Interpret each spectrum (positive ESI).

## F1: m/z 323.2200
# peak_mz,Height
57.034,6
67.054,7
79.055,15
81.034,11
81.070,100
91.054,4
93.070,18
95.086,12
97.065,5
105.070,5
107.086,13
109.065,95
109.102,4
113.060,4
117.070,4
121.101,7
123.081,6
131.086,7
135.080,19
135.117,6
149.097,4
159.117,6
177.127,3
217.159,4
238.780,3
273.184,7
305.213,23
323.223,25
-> The ion is C19H31O4+. tR 5.2 min.
Annotated peaks: 323.223 = C19H31O4+ (precursor) | 273.184 = C18H25O2+ loss of CH6O2 | 159.117 = C12H15+ | 135.117 = C10H15+ | 135.080 = C9H11O+ | 131.086 = C10H11+ | 123.081 = C8H11O+ | 121.101 = C9H13+ | 113.060 = C6H9O2+ | 109.065 = C7H9O+ | 107.086 = C8H11+ | 105.070 = C8H9+ | 97.065 = C6H9O+ | 95.086 = C7H11+ | 93.070 = C7H9+ | 81.070 = C6H9+ | 81.034 = C5H5O+ | 79.055 = C6H7+ | 67.054 = C5H7+ | 57.034 = C3H5O+
Structure candidates for C19H30O4 [M+H]+, most likely first: CCC1=C(C=CC(O)CCCCCCCC(=O)OC)CCC1=O: 0.06 | CCC1C=CC(=O)C1C=CC(O)CCCCCCCC(=O)OC: 0.04 | none of these: 0.90

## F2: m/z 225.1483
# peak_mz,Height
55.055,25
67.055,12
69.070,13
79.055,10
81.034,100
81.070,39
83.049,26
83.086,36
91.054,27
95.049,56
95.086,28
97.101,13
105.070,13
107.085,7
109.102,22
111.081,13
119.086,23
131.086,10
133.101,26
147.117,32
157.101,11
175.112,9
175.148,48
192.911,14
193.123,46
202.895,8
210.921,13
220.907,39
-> C13H21O3+; most likely C13H20O3 as [M+H]+. No structure assigned. tR 6.6 min.
Annotated peaks: 193.123 = C12H17O2+ loss of CH4O | 175.112 = C12H15O+ loss of CH6O2 | 157.101 = C12H13+ loss of CH8O3 | 147.117 = C11H15+ loss of C2H6O3 | 133.101 = C10H13+ loss of C3H8O3 | 131.086 = C10H11+ loss of C3H10O3 | 119.086 = C9H11+ | 111.081 = C7H11O+ | 109.102 = C8H13+ | 107.085 = C8H11+ | 105.070 = C8H9+ | 97.101 = C7H13+ | 95.086 = C7H11+ | 95.049 = C6H7O+ | 91.054 = C7H7+ | 83.086 = C6H11+ | 83.049 = C5H7O+ | 81.070 = C6H9+ | 81.034 = C5H5O+ | 79.055 = C6H7+ | 69.070 = C5H9+ | 67.055 = C5H7+ | 55.055 = C4H7+
Structure candidates for C13H20O3 [M+H]+, most likely first: methyl 8-(furan-2-yl)octanoate, COC(=O)CCCCCCCc1ccco1: 0.46 | 1-(furan-2-yl)-6-methoxy-6-methylheptan-3-one, COC(C)(C)CCC(=O)CCc1ccco1: 0.04 | none of these: 0.50

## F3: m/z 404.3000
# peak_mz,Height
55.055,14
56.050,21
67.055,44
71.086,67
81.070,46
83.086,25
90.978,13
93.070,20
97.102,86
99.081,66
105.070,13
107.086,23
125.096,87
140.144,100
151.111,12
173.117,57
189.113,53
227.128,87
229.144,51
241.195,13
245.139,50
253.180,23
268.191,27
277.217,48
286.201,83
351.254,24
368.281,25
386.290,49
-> Best ion formula, uncertain: C21H42NO6+. tR 5.1 min.
Annotated peaks: 386.290 = C21H40NO5+ loss of H2O | 368.281 = C21H38NO4+ loss of 2 H2O | 351.254 = C21H35O4+ loss of 2 H2O + NH3 | 286.201 = C15H28NO4+ | 277.217 = C18H29O2+ | 245.139 = C12H21O5+ | 241.195 = C18H25+ | 229.144 = C12H21O4+ | 189.113 = C9H17O4+ | 173.117 = C9H17O3+ | 151.111 = C10H15O+ | 140.144 = C9H18N+ | 125.096 = C8H13O+ | 107.086 = C8H11+ | 105.070 = C8H9+ | 99.081 = C6H11O+ | 97.102 = C7H13+ | 93.070 = C7H9+ | 83.086 = C6H11+ | 81.070 = C6H9+ | 71.086 = C5H11+ | 67.055 = C5H7+ | 56.050 = C3H6N+ | 55.055 = C4H7+

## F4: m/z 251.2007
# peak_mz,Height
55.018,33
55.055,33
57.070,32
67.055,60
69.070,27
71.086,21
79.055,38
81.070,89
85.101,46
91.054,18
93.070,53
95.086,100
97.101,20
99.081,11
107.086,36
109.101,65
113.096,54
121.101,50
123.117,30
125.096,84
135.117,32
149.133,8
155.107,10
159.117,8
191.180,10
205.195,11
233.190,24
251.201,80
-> The ion is C16H27O2+. tR 7.0 min.
Annotated peaks: 251.201 = C16H27O2+ (precursor) | 233.190 = C16H25O+ loss of H2O | 205.195 = C15H25+ loss of CH2O2 | 191.180 = C14H23+ loss of C2H4O2 | 155.107 = C9H15O2+ loss of C7H12 | 149.133 = C11H17+ | 135.117 = C10H15+ | 125.096 = C8H13O+ | 123.117 = C9H15+ | 121.101 = C9H13+ | 113.096 = C7H13O+ | 109.101 = C8H13+ | 107.086 = C8H11+ | 99.081 = C6H11O+ | 97.101 = C7H13+ | 95.086 = C7H11+ | 93.070 = C7H9+ | 91.054 = C7H7+ | 85.101 = C6H13+ | 81.070 = C6H9+ | 79.055 = C6H7+ | 71.086 = C5H11+ | 69.070 = C5H9+ | 67.055 = C5H7+ | 57.070 = C4H9+ | 55.055 = C4H7+ | 55.018 = C3H3O+

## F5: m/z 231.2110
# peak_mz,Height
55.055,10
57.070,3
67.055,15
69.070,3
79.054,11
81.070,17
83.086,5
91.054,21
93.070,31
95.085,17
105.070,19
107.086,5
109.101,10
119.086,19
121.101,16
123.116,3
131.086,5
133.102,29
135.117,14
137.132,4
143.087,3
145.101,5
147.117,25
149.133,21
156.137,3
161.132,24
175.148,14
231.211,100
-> The ion is C17H27+. tR 7.3 min.
Annotated peaks: 231.211 = C17H27+ (precursor) | 175.148 = C13H19+ loss of C4H8 | 161.132 = C12H17+ loss of C5H10 | 149.133 = C11H17+ loss of C6H10 | 147.117 = C11H15+ loss of C6H12 | 145.101 = C11H13+ loss of C6H14 | 137.132 = C10H17+ loss of C7H10 | 135.117 = C10H15+ loss of C7H12 | 133.102 = C10H13+ loss of C7H14 | 131.086 = C10H11+ | 123.116 = C9H15+ | 121.101 = C9H13+ | 119.086 = C9H11+ | 109.101 = C8H13+ | 107.086 = C8H11+ | 105.070 = C8H9+ | 95.085 = C7H11+ | 93.070 = C7H9+ | 91.054 = C7H7+ | 83.086 = C6H11+ | 81.070 = C6H9+ | 79.054 = C6H7+ | 69.070 = C5H9+ | 67.055 = C5H7+ | 57.070 = C4H9+ | 55.055 = C4H7+

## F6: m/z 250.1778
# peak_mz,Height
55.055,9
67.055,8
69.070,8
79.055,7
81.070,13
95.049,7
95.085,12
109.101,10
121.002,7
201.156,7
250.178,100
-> The ion is C13H25NNaO2+. Another ion of the same compound would help confirm this. tR 8.0 min.
Annotated peaks: 250.178 = C13H25NNaO2+ (precursor) | 109.101 = C8H13+ | 95.085 = C7H11+ | 95.049 = C6H7O+ | 81.070 = C6H9+ | 79.055 = C6H7+ | 69.070 = C5H9+ | 67.055 = C5H7+ | 55.055 = C4H7+

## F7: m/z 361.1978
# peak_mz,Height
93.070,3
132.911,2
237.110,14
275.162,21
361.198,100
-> C19H30NaO5+; most likely C19H30O5 as [M+Na]+. No structure assigned. tR 5.6 min.
Annotated peaks: 361.198 = C19H30NaO5+ (precursor) | 275.162 = C15H24NaO3+ loss of C4H6O2 | 237.110 = C11H18NaO4+ | 93.070 = C7H9+

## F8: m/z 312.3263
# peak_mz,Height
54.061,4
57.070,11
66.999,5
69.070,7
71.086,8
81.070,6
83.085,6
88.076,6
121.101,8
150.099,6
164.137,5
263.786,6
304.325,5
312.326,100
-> The ion is C20H42NO+. tR 8.8 min.
Annotated peaks: 312.326 = C20H42NO+ (precursor) | 121.101 = C9H13+ | 88.076 = C4H10NO+ | 83.085 = C6H11+ | 81.070 = C6H9+ | 71.086 = C5H11+ | 69.070 = C5H9+ | 57.070 = C4H9+

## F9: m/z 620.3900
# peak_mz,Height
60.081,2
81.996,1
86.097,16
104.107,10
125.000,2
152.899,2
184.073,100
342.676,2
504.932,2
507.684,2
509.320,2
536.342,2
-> The ion is C31H59NO9P+. Likely class: Glycerophospholipids. tR 6.6 min.
Annotated peaks: 184.073 = C5H15NO4P+ | 104.107 = C5H14NO+ | 86.097 = C5H12N+

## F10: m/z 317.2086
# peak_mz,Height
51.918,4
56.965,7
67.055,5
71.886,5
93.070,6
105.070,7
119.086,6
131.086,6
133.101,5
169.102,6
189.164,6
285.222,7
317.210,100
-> The ion is C18H30NaO3+. Another ion of the same compound would help confirm this. tR 7.3 min.
Annotated peaks: 317.210 = C18H30NaO3+ (precursor) | 189.164 = C14H21+ | 169.102 = C13H13+ | 133.101 = C10H13+ | 131.086 = C10H11+ | 119.086 = C9H11+ | 105.070 = C8H9+ | 93.070 = C7H9+ | 67.055 = C5H7+

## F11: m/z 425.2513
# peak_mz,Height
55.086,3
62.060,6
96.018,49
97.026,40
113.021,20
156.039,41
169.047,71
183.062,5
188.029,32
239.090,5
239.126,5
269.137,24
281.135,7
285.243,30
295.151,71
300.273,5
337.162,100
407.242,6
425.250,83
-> C21H38NaO7+; most likely C21H38O7 as [M+Na]+. No structure assigned. tR 5.5 min.
Annotated peaks: 425.250 = C21H38NaO7+ (precursor) | 337.162 = C16H26NaO6+ loss of C5H12O | 295.151 = C14H24NaO5+ | 285.243 = C17H33O3+ | 281.135 = C13H22NaO5+ | 269.137 = C12H22NaO5+ | 239.126 = C11H20NaO4+ | 239.090 = C10H16NaO5+ | 183.062 = C7H12NaO4+ | 169.047 = C6H10NaO4+ | 113.021 = C3H6NaO3+ | 97.026 = C3H6NaO2+

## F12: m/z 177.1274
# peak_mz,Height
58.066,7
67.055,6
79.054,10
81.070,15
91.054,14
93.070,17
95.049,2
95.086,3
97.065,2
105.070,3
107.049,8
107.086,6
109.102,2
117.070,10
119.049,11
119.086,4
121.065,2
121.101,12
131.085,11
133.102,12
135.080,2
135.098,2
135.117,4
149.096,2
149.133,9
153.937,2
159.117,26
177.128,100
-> The ion is C12H17O+. tR 6.5 min.
Annotated peaks: 177.128 = C12H17O+ (precursor) | 159.117 = C12H15+ loss of H2O | 149.133 = C11H17+ loss of CO | 149.096 = C10H13O+ loss of C2H4 | 135.117 = C10H15+ loss of C2H2O | 135.080 = C9H11O+ loss of C3H6 | 133.102 = C10H13+ loss of C2H4O | 131.085 = C10H11+ loss of C2H6O | 121.101 = C9H13+ loss of C3H4O | 121.065 = C8H9O+ loss of C4H8 | 119.086 = C9H11+ loss of C3H6O | 119.049 = C8H7O+ loss of C4H10 | 117.070 = C9H9+ loss of C3H8O | 109.102 = C8H13+ loss of C4H4O | 107.086 = C8H11+ loss of C4H6O | 107.049 = C7H7O+ loss of C5H10 | 105.070 = C8H9+ loss of C4H8O | 97.065 = C6H9O+ loss of C6H8 | 95.086 = C7H11+ loss of C5H6O | 95.049 = C6H7O+ loss of C6H10 | 93.070 = C7H9+ loss of C5H8O | 91.054 = C7H7+ loss of C5H10O | 81.070 = C6H9+ loss of C6H8O | 79.054 = C6H7+ loss of C6H10O | 67.055 = C5H7+

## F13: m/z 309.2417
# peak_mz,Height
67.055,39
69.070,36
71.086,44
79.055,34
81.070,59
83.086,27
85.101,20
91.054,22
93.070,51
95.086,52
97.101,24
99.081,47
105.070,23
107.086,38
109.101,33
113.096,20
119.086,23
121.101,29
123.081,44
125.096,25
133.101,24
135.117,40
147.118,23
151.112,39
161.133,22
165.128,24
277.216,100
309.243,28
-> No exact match. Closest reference: FA 18:3;O ([M+H]+ 295.2268), shifted by +14.0157 (+CH2). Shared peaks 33, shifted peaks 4. That gives C19H32O3 ([M+H]+). Most simply one more CH2 (methylated form or homolog), position undetermined. The link is tentative. tR 5.0 min.
Annotated peaks: 309.243 = C19H33O3+ (precursor) | 277.216 = C18H29O2+ loss of CH4O | 165.128 = C11H17O+ | 161.133 = C12H17+ | 151.112 = C10H15O+ | 147.118 = C11H15+ | 135.117 = C10H15+ | 133.101 = C10H13+ | 125.096 = C8H13O+ | 123.081 = C8H11O+ | 121.101 = C9H13+ | 119.086 = C9H11+ | 113.096 = C7H13O+ | 109.101 = C8H13+ | 107.086 = C8H11+ | 105.070 = C8H9+ | 99.081 = C6H11O+ | 97.101 = C7H13+ | 95.086 = C7H11+ | 93.070 = C7H9+ | 91.054 = C7H7+ | 85.101 = C6H13+ | 83.086 = C6H11+ | 81.070 = C6H9+ | 79.055 = C6H7+ | 71.086 = C5H11+ | 69.070 = C5H9+ | 67.055 = C5H7+

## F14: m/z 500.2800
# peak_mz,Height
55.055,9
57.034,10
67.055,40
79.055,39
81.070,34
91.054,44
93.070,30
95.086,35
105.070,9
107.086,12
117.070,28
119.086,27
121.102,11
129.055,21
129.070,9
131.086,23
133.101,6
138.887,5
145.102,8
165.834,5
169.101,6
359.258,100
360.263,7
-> The ion is C25H43NO7P+. Likely class: Glycerophospholipids. tR 5.5 min.
Annotated peaks: 359.258 = C23H35O3+ | 169.101 = C13H13+ | 145.102 = C11H13+ | 133.101 = C10H13+ | 131.086 = C10H11+ | 129.070 = C10H9+ | 129.055 = C6H9O3+ | 121.102 = C9H13+ | 119.086 = C9H11+ | 117.070 = C9H9+ | 107.086 = C8H11+ | 105.070 = C8H9+ | 95.086 = C7H11+ | 93.070 = C7H9+ | 91.054 = C7H7+ | 81.070 = C6H9+ | 79.055 = C6H7+ | 67.055 = C5H7+ | 57.034 = C3H5O+ | 55.055 = C4H7+

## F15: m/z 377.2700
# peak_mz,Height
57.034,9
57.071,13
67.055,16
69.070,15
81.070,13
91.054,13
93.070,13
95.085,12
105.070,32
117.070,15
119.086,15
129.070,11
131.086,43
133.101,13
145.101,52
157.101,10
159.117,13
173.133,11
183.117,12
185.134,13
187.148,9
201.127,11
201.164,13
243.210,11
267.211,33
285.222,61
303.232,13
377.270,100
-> The ion is C23H37O4+. tR 5.8 min.
Annotated peaks: 377.270 = C23H37O4+ (precursor) | 303.232 = C20H31O2+ loss of C3H6O2 | 285.222 = C20H29O+ loss of C3H8O3 | 267.211 = C20H27+ | 201.164 = C15H21+ | 201.127 = C14H17O+ | 187.148 = C14H19+ | 185.134 = C14H17+ | 183.117 = C14H15+ | 173.133 = C13H17+ | 159.117 = C12H15+ | 157.101 = C12H13+ | 145.101 = C11H13+ | 133.101 = C10H13+ | 131.086 = C10H11+ | 129.070 = C10H9+ | 119.086 = C9H11+ | 117.070 = C9H9+ | 105.070 = C8H9+ | 95.085 = C7H11+ | 93.070 = C7H9+ | 91.054 = C7H7+ | 81.070 = C6H9+ | 69.070 = C5H9+ | 67.055 = C5H7+ | 57.071 = C4H9+ | 57.034 = C3H5O+

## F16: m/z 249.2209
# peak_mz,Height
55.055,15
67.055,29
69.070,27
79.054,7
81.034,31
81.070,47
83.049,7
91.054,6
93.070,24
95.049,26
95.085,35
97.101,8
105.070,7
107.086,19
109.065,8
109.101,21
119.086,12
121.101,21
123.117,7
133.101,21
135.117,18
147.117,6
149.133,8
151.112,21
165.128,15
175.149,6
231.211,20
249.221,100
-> The ion is C17H29O+. tR 6.4 min.
Annotated peaks: 249.221 = C17H29O+ (precursor) | 231.211 = C17H27+ loss of H2O | 175.149 = C13H19+ loss of C4H10O | 165.128 = C11H17O+ loss of C6H12 | 151.112 = C10H15O+ loss of C7H14 | 149.133 = C11H17+ | 147.117 = C11H15+ | 135.117 = C10H15+ | 133.101 = C10H13+ | 123.117 = C9H15+ | 121.101 = C9H13+ | 119.086 = C9H11+ | 109.101 = C8H13+ | 109.065 = C7H9O+ | 107.086 = C8H11+ | 105.070 = C8H9+ | 97.101 = C7H13+ | 95.085 = C7H11+ | 95.049 = C6H7O+ | 93.070 = C7H9+ | 91.054 = C7H7+ | 83.049 = C5H7O+ | 81.070 = C6H9+ | 81.034 = C5H5O+ | 79.054 = C6H7+ | 69.070 = C5H9+ | 67.055 = C5H7+ | 55.055 = C4H7+

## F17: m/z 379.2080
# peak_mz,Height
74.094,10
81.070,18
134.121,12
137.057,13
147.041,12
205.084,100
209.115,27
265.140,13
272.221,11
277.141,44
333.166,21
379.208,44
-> C19H32NaO6+; most likely C19H32O6 as [M+Na]+. No structure assigned. tR 5.5 min.
Annotated peaks: 379.208 = C19H32NaO6+ (precursor) | 333.166 = C17H26NaO5+ loss of C2H6O | 277.141 = C14H22NaO4+ | 209.115 = C10H18NaO3+ | 205.084 = C10H14NaO3+ | 147.041 = C7H8NaO2+ | 137.057 = C6H10NaO2+ | 81.070 = C6H9+

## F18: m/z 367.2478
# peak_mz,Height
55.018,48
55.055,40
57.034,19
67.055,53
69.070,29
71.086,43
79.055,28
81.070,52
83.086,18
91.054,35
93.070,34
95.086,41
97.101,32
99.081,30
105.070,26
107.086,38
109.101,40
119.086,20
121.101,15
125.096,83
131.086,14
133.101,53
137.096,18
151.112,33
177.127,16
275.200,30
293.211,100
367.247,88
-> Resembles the [M+H-H2O]+ spectrum of FA 18:2;O3 (m/z 311.2217); the precursor differs by +C3H4O. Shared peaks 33, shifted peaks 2. Ion formula C21H35O5+. Treat the relationship as a lead only. tR 5.8 min.
Annotated peaks: 367.247 = C21H35O5+ (precursor) | 293.211 = C18H29O3+ loss of C3H6O2 | 275.200 = C18H27O2+ loss of C3H8O3 | 177.127 = C12H17O+ | 151.112 = C10H15O+ | 137.096 = C9H13O+ | 133.101 = C10H13+ | 131.086 = C10H11+ | 125.096 = C8H13O+ | 121.101 = C9H13+ | 119.086 = C9H11+ | 109.101 = C8H13+ | 107.086 = C8H11+ | 105.070 = C8H9+ | 97.101 = C7H13+ | 95.086 = C7H11+ | 93.070 = C7H9+ | 91.054 = C7H7+ | 83.086 = C6H11+ | 81.070 = C6H9+ | 79.055 = C6H7+ | 69.070 = C5H9+ | 67.055 = C5H7+ | 55.055 = C4H7+

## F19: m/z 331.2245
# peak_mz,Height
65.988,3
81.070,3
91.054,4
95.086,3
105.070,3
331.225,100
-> The ion is C19H32NaO3+. Another ion of the same compound would help confirm this. tR 7.2 min.
Annotated peaks: 331.225 = C19H32NaO3+ (precursor) | 105.070 = C8H9+ | 95.086 = C7H11+ | 91.054 = C7H7+ | 81.070 = C6H9+

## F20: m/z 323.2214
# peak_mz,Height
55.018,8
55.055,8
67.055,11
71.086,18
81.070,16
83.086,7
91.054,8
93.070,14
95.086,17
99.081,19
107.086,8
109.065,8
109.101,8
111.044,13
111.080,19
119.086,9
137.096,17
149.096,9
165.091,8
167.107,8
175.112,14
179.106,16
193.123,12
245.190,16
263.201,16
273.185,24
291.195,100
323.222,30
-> The ion is C19H31O4+. Likely class: Fatty Acyls. tR 5.9 min.
Annotated peaks: 323.222 = C19H31O4+ (precursor) | 291.195 = C18H27O3+ loss of CH4O | 273.185 = C18H25O2+ loss of CH6O2 | 263.201 = C17H27O2+ loss of C2H4O2 | 245.190 = C17H25O+ loss of C2H6O3 | 193.123 = C12H17O2+ | 179.106 = C11H15O2+ | 175.112 = C12H15O+ | 167.107 = C10H15O2+ | 165.091 = C10H13O2+ | 149.096 = C10H13O+ | 137.096 = C9H13O+ | 119.086 = C9H11+ | 111.080 = C7H11O+ | 111.044 = C6H7O2+ | 109.101 = C8H13+ | 109.065 = C7H9O+ | 107.086 = C8H11+ | 99.081 = C6H11O+ | 95.086 = C7H11+ | 93.070 = C7H9+ | 91.054 = C7H7+ | 83.086 = C6H11+ | 81.070 = C6H9+ | 71.086 = C5H11+ | 67.055 = C5H7+ | 55.055 = C4H7+ | 55.018 = C3H3O+

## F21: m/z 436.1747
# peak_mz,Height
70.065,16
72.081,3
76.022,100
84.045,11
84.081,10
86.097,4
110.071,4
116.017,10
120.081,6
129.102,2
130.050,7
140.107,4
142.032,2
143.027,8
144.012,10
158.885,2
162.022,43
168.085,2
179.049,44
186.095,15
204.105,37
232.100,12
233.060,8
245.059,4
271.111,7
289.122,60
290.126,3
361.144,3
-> C17H30N3O8S+; most likely C17H29N3O8S as [M+H]+. No structure assigned. Likely class: Carboxylic acids and derivatives. tR 2.8 min.
Annotated peaks: 289.122 = C12H21N2O4S+ | 271.111 = C12H19N2O3S+ | 245.059 = C9H13N2O4S+ | 232.100 = C10H18NO3S+ | 204.105 = C9H18NO2S+ | 186.095 = C9H16NOS+ | 162.022 = C5H8NO3S+ | 144.012 = C5H6NO2S+ | 143.027 = C5H7N2OS+ | 140.107 = C8H14NO+ | 130.050 = C5H8NO3+ | 120.081 = C8H10N+ | 116.017 = C4H6NOS+ | 110.071 = C5H8N3+ | 84.081 = C5H10N+ | 84.045 = C4H6NO+ | 76.022 = C2H6NS+ | 70.065 = C4H8N+
Structure candidates for C17H29N3O8S [M+H]+, most likely first: CCCC(O)C(CC=O)SCC(NC(=O)CCC(N)C(=O)O)C(=O)NCC(=O)O: 0.30 | CCCCCC(O)C(=O)NC(CCC(=O)NC(CS)C(=O)NCC(=O)O)C(=O)O (in silico): 0.03 | none of these: 0.67

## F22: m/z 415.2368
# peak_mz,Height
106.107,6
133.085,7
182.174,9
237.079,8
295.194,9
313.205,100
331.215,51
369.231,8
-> Not annotated. tR 7.4 min.

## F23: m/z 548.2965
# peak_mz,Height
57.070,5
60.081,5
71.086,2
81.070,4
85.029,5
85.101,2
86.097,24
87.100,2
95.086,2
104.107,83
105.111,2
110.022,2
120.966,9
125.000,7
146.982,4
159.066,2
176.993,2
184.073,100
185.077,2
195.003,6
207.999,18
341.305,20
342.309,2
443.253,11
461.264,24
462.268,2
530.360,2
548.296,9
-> The ion is C24H48NNaO9P+. Likely class: Glycerophospholipids. tR 6.7 min.
Annotated peaks: 548.296 = C24H48NNaO9P+ (precursor) | 461.264 = C21H43NaO7P+ loss of C3H5NO2 | 443.253 = C21H41NaO6P+ | 341.305 = C21H41O3+ | 207.999 = C3H8NNaO6P+ | 195.003 = C3H9NaO6P+ | 104.107 = C5H14NO+ | 86.097 = C5H12N+ | 85.029 = C4H5O2+ | 60.081 = C3H10N+ | 57.070 = C4H9+

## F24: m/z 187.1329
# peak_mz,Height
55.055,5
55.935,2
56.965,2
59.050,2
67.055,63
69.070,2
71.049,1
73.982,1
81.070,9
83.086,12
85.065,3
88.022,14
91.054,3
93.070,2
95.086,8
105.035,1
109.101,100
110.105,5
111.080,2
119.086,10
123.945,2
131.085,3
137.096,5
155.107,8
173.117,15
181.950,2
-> C10H19O3+; most likely C10H18O3 as [M+H]+. No structure assigned. tR 6.4 min.
Annotated peaks: 173.117 = C9H17O3+ loss of CH2 | 155.107 = C9H15O2+ loss of CH4O | 137.096 = C9H13O+ loss of CH6O2 | 119.086 = C9H11+ loss of CH8O3 | 109.101 = C8H13+ loss of C2H6O3 | 95.086 = C7H11+ loss of C3H8O3 | 83.086 = C6H11+ | 81.070 = C6H9+ | 67.055 = C5H7+ | 55.055 = C4H7+
Structure candidates for C10H18O3 [M+H]+, most likely first: Methyl 9-oxononanoate, COC(=O)CCCCCCCC=O: 0.33 | none of these: 0.67

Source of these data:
Sample origin: Mus musculus
Mass spectrometer: Q Exactive
Material: colon
Extract: methanol-water (1:1)
Method: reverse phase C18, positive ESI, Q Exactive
Title: ABX 3D Mouse Plates 1-16
